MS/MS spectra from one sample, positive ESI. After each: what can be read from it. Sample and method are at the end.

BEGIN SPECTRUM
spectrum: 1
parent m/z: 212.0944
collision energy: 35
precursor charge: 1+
58.066  1% (C3H8N+)
59.050  1% (C3H7O+)
72.081  5% (C4H10N+)
88.076  1% (C4H10NO+)
90.092  14% (C4H12NO+)
123.011  7% (C3H7O3S+ (loss of C4H11NO))
141.021  1% (C3H9O4S+ (loss of C4H9N))
164.037  2% (C5H10NO3S+ (loss of C2H8O))
168.069  4% (C5H14NO3S+ (loss of C2H4O))
212.095  100% (C7H18NO4S+ precursor)
END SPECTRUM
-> Ion formula C7H18NO4S+; adduct and structure open. Likely class: Organic sulfonic acids and derivatives. Estimated probability 1.00. Retention time: 23.8 min.

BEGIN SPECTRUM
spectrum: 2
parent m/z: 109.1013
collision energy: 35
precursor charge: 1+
51.979  15%
52.947  16%
67.055  97% (C5H7+ (loss of C3H6))
81.070  38% (C6H9+ (loss of C2H4))
81.972  20%
109.101  100% (C8H13+ precursor)
END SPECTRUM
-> Ion formula C8H13+; adduct and structure open. Estimated probability 1.00. Retention time: 23.8 min.

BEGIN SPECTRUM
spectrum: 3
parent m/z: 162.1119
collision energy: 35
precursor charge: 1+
51.017  7%
102.091  11% (C5H12NO+ (loss of C2H4O2))
103.039  26% (C4H7O3+ (loss of C3H9N))
104.891  9%
162.112  100% (C7H16NO3+ precursor)
END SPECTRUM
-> Ion formula C7H16NO3+; adduct and structure open. Estimated probability 0.99. Retention time: 23.9 min.

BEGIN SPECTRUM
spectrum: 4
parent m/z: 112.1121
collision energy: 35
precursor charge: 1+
67.055  6% (C5H7+ (loss of C2H7N))
95.086  66% (C7H11+ (loss of NH3))
112.112  100% (C7H14N+ precursor)
END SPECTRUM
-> Ion formula C7H14N+; adduct and structure open. Estimated probability 1.00. Retention time: 23.9 min.

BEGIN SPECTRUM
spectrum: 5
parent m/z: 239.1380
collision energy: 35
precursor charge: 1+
89.060  5%
91.055  7% (C7H7+)
98.061  6%
165.139  15% (C10H17N2+ (loss of C2H2O3))
176.106  7% (C11H14NO+ (loss of CH5NO2))
193.133  100% (C11H17N2O+ (loss of CH2O2))
212.128  25% (C11H18NO3+ (loss of HCN))
221.128  7% (C12H17N2O2+ (loss of H2O))
239.138  27% (C12H19N2O3+ precursor)
END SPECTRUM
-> Ion formula C12H19N2O3+; adduct and structure open. Likely class: Carboxylic acids and derivatives. Estimated probability 0.98. Retention time: 23.9 min.
Structure candidates for C12H18N2O3 [M+H]+, most likely first: O=C(O)C1C2CNCC(C2)C2CCCC(=O)N21 4%; 2-amino-6-(2-formyl-5-methylpyrrol-1-yl)hexanoic acid, Cc1ccc(C=O)n1CCCCC(N)C(=O)O (in silico) 4%; O=C(O)C1CC2(CN1)CC1(CCCC1)NC2=O 3%; none of these 89%

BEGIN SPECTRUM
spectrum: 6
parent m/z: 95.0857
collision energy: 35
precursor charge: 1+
55.055  4% (C4H7+ (loss of C3H4))
67.055  48% (C5H7+ (loss of C2H4))
68.050  13%
72.889  2%
93.070  10%
95.086  100% (C7H11+ precursor)
END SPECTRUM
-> Ion formula C7H11+; adduct and structure open. Estimated probability 0.99. Retention time: 24.0 min.

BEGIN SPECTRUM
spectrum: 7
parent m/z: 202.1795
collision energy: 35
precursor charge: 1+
62.061  10% (C2H8NO+)
74.041  9%
102.092  63% (C5H12NO+)
202.180  100% (C11H24NO2+ precursor)
END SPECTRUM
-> Ion formula C11H24NO2+; adduct and structure open. Estimated probability 0.98. Retention time: 24.0 min.
Structure candidates for C11H23NO2 [M+H]+, most likely first: 4-Hydroxy-1-(2-hydroxyethyl)-2,2,6,6-tetramethylpiperidine, CC1(C)CC(O)CC(C)(C)N1CCO 24%; none of these 76%

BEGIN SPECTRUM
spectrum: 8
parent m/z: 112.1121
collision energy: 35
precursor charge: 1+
67.055  6% (C5H7+ (loss of C2H7N))
95.086  63% (C7H11+ (loss of NH3))
112.112  100% (C7H14N+ precursor)
END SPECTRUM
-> Ion formula C7H14N+; adduct and structure open. Estimated probability 1.00. Retention time: 24.3 min.

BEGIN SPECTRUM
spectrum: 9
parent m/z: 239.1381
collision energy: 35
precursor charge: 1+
91.054  9% (C7H7+)
165.139  15% (C10H17N2+ (loss of C2H2O3))
166.123  6% (C10H16NO+ (loss of C2H3NO2))
189.780  6%
193.133  100% (C11H17N2O+ (loss of CH2O2))
212.128  15% (C11H18NO3+ (loss of HCN))
239.139  17% (C12H19N2O3+ precursor)
END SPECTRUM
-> Ion formula C12H19N2O3+; adduct and structure open. Estimated probability 0.98. Retention time: 24.3 min.
Structure candidates for C12H18N2O3 [M+H]+, most likely first: O=C(O)C1C2CNCC(C2)C2CCCC(=O)N21 4%; 2-amino-6-(2-formyl-5-methylpyrrol-1-yl)hexanoic acid, Cc1ccc(C=O)n1CCCCC(N)C(=O)O (in silico) 4%; O=C(O)C1CC2(CN1)CC1(CCCC1)NC2=O 3%; none of these 89%

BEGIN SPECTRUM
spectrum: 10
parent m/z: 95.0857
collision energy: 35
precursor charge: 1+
55.055  5% (C4H7+ (loss of C3H4))
67.055  48% (C5H7+ (loss of C2H4))
68.050  10%
85.959  2%
93.070  10%
95.086  100% (C7H11+ precursor)
END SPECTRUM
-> Ion formula C7H11+; adduct and structure open. Estimated probability 1.00. Retention time: 24.4 min.

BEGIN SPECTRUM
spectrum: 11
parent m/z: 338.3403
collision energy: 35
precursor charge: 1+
57.071  40% (C4H9+)
69.070  100% (C5H9+)
71.086  77% (C5H11+)
83.086  95% (C6H11+)
97.102  81% (C7H13+)
119.142  48%
121.101  54% (C9H13+)
135.117  51% (C10H15+)
188.183  51%
289.094  49%
289.838  49%
END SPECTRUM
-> Ion formula C22H44NO+; adduct and structure open. Estimated probability 1.00. Retention time: 24.5 min.

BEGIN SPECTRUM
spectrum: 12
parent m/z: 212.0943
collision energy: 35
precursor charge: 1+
58.066  1% (C3H8N+)
72.081  6% (C4H10N+)
90.092  13% (C4H12NO+)
123.011  7% (C3H7O3S+ (loss of C4H11NO))
141.022  1% (C3H9O4S+ (loss of C4H9N))
164.038  2% (C5H10NO3S+ (loss of C2H8O))
168.069  4% (C5H14NO3S+ (loss of C2H4O))
212.095  100% (C7H18NO4S+ precursor)
END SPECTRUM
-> Ion formula C7H18NO4S+; adduct and structure open. Estimated probability 1.00. Retention time: 24.5 min.

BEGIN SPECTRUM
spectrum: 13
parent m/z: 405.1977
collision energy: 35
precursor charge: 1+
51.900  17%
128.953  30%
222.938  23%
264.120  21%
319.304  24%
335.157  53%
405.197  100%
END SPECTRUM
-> No annotation. Retention time: 24.6 min.

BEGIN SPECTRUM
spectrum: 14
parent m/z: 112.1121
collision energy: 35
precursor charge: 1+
67.055  6% (C5H7+ (loss of C2H7N))
95.086  63% (C7H11+ (loss of NH3))
112.112  100% (C7H14N+ precursor)
END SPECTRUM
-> Ion formula C7H14N+; adduct and structure open. Estimated probability 1.00. Retention time: 24.7 min.

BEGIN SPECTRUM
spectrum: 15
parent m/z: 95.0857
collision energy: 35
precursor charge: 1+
55.055  8% (C4H7+ (loss of C3H4))
67.055  51% (C5H7+ (loss of C2H4))
68.050  8%
70.103  2%
93.070  11%
95.086  100% (C7H11+ precursor)
END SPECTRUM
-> Ion formula C7H11+; adduct and structure open. Estimated probability 1.00. Retention time: 24.8 min.

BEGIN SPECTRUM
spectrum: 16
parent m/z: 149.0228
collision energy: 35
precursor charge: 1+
51.076  2%
53.894  2%
65.039  4% (C5H5+ (loss of C3O3))
68.894  2%
78.942  2%
87.105  2%
121.028  20% (C7H5O2+ (loss of CO))
149.023  100% (C8H5O3+ precursor)
END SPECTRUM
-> Ion formula C8H5O3+; adduct and structure open. Estimated probability 1.00. Retention time: 24.9 min.

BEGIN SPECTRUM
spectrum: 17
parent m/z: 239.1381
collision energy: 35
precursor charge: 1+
91.055  7% (C7H7+)
93.082  6%
101.883  6%
165.139  18% (C10H17N2+ (loss of C2H2O3))
166.123  10% (C10H16NO+ (loss of C2H3NO2))
193.133  100% (C11H17N2O+ (loss of CH2O2))
212.128  21% (C11H18NO3+ (loss of HCN))
221.128  6% (C12H17N2O2+ (loss of H2O))
239.139  13% (C12H19N2O3+ precursor)
END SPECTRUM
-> Ion formula C12H19N2O3+; adduct and structure open. Likely class: Carboxylic acids and derivatives. Estimated probability 0.98. Retention time: 24.9 min.
Structure candidates for C12H18N2O3 [M+H]+, most likely first: O=C(O)C1C2CNCC(C2)C2CCCC(=O)N21 4%; 2-amino-6-(2-formyl-5-methylpyrrol-1-yl)hexanoic acid, Cc1ccc(C=O)n1CCCCC(N)C(=O)O (in silico) 4%; O=C(O)C1CC2(CN1)CC1(CCCC1)NC2=O 3%; none of these 89%

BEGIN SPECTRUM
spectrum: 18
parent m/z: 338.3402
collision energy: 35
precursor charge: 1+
69.071  36% (C5H9+)
71.086  40% (C5H11+)
83.086  100% (C6H11+)
85.102  47% (C6H13+)
95.086  47% (C7H11+)
97.102  53% (C7H13+)
102.118  32%
129.134  35%
133.855  40%
215.184  33%
307.793  36%
END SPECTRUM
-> Ion formula C22H44NO+; adduct and structure open. Estimated probability 1.00. Retention time: 24.9 min.

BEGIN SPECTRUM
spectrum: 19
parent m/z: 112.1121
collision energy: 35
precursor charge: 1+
67.055  6% (C5H7+ (loss of C2H7N))
95.086  60% (C7H11+ (loss of NH3))
112.112  100% (C7H14N+ precursor)
END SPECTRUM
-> Ion formula C7H14N+; adduct and structure open. Estimated probability 1.00. Retention time: 25.1 min.

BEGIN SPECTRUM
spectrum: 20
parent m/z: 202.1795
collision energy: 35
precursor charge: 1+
62.061  18% (C2H8NO+)
102.092  76% (C5H12NO+)
109.989  13%
202.180  100% (C11H24NO2+ precursor)
END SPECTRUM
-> Ion formula C11H24NO2+; adduct and structure open. Estimated probability 0.98. Retention time: 25.1 min.
Structure candidates for C11H23NO2 [M+H]+, most likely first: 4-Hydroxy-1-(2-hydroxyethyl)-2,2,6,6-tetramethylpiperidine, CC1(C)CC(O)CC(C)(C)N1CCO 35%; none of these 65%

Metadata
Source: Mus musculus
Mass spectrometer: Thermo Q Exactive Orbitrap
Study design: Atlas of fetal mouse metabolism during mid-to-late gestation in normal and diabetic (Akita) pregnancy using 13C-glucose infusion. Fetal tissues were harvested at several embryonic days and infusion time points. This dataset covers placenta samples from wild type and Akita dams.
Run details: genotype: wild type; material: placenta; method: HILIC, polarity switching, 13C-glucose tracing; chromatography: HILIC; SeQuant ZIC-HILIC (150 x 2.1mm,5um)
Title: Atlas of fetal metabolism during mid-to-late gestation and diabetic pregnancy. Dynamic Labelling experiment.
